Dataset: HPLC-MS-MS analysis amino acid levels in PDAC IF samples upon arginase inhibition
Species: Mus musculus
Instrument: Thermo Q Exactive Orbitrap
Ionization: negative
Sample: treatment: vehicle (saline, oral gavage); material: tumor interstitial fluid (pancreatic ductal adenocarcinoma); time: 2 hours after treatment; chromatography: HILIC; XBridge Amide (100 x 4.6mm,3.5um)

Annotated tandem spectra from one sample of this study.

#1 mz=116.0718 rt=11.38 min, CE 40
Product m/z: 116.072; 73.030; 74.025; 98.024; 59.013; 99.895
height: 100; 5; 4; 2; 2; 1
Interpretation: Composition C5H10NO2-; not identified further. Likely class: Carboxylic acids and derivatives. Confidence 1.00.
Peak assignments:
m/z 59.013 C2H3O2-
m/z 73.030 C3H5O2-
m/z 74.025 C2H4NO2-
m/z 116.072 C5H10NO2- (precursor)

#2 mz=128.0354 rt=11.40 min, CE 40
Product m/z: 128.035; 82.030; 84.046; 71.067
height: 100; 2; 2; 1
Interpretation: Composition C5H6NO3-; not identified further. Confidence 1.00.
Peak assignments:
m/z 82.030 C4H4NO-
m/z 84.046 C4H6NO-
m/z 128.035 C5H6NO3- (precursor)

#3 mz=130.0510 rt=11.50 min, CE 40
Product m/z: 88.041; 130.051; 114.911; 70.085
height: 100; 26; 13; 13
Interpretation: Composition C5H8NO3-; not identified further. Confidence 0.95.
Peak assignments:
m/z 88.041 C3H6NO2-
m/z 130.051 C5H8NO3- (precursor)
